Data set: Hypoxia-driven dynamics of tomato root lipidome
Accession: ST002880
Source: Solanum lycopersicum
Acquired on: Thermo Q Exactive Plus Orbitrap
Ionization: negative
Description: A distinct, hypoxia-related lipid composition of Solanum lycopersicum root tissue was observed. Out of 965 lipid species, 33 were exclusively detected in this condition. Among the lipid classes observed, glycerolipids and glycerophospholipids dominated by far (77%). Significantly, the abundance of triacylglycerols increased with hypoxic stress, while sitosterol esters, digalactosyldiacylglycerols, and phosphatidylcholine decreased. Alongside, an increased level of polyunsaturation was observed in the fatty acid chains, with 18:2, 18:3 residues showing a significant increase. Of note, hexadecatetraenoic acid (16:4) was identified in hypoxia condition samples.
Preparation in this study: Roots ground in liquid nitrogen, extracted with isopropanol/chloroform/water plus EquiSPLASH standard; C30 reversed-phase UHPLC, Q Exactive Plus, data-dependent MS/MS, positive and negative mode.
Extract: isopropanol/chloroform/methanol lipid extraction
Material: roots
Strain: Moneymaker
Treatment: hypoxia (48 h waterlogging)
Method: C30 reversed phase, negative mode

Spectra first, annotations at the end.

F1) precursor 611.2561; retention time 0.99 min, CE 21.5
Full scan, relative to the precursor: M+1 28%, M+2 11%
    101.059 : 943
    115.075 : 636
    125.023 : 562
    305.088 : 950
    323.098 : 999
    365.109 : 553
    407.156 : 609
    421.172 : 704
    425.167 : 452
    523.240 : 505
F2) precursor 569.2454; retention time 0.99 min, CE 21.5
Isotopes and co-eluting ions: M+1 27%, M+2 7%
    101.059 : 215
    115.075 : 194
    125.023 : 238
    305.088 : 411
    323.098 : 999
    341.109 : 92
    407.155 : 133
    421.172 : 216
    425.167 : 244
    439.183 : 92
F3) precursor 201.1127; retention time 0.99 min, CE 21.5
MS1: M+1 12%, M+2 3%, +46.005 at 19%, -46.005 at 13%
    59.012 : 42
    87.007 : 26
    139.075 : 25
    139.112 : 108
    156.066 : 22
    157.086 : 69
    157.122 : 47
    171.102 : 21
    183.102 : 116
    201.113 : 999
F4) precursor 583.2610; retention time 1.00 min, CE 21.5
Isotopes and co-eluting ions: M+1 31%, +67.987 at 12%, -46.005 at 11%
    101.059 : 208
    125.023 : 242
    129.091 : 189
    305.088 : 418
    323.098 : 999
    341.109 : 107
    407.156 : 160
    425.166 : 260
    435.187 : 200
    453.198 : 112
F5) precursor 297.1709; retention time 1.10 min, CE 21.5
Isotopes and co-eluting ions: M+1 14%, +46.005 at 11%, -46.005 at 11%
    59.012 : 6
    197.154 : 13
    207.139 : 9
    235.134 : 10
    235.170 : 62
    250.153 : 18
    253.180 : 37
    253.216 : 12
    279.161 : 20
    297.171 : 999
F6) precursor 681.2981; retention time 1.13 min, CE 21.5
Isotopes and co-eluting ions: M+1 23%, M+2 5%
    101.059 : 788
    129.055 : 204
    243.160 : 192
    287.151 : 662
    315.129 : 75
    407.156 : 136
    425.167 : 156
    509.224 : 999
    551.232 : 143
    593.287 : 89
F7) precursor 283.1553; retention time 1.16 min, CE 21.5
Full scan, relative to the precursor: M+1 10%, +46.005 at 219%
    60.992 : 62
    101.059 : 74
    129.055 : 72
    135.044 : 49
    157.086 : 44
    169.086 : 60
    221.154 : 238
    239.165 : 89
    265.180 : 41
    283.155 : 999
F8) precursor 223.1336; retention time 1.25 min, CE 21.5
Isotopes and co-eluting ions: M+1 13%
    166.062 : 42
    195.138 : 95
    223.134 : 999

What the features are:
F1 (611.2561): C26H43O16-; most likely C25H42O14 as [M+HCOO]-. No structure assigned.
F2 (569.2454): The ion is C24H41O15-. Likely class: Saccharolipids. Estimated probability 0.98.
F3 (201.1127): The ion is C10H17O4-.
F4 (583.2610): The ion is C25H43O15-.
F5 (297.1709): The ion is C16H25O5-.
F6 (681.2981): C30H49O17-; most likely C29H48O15 as [M+HCOO]-. No structure assigned. Likely class: Saccharolipids.
Possible structures for C29H48O15 [M+HCOO]- (probability): CCC(C)C(=O)OC1C(CO)OC(OC2(CO)OC(COC(C)=O)C(O)C2O)C(OC(=O)C(C)CC)C1OC(=O)C(C)CC, p=0.07; CCCCC(=O)OC1C(CO)OC(OC2(CO)OC(CO)C(OC(C)=O)C2O)C(OC(=O)CCCC)C1OC(=O)CCCC, p=0.05; CCC(C)C(=O)OC1C(COC(C)=O)OC(OC2(CO)OC(CO)C(O)C2O)C(OC(=O)C(C)CC)C1OC(=O)C(C)CC (in silico), p=0.03; not listed, p=0.85
F7 (283.1553): The ion is C15H23O5-.
F8 (223.1336): C13H19O3-; most likely C13H20O3 as [M-H]-. No structure assigned.
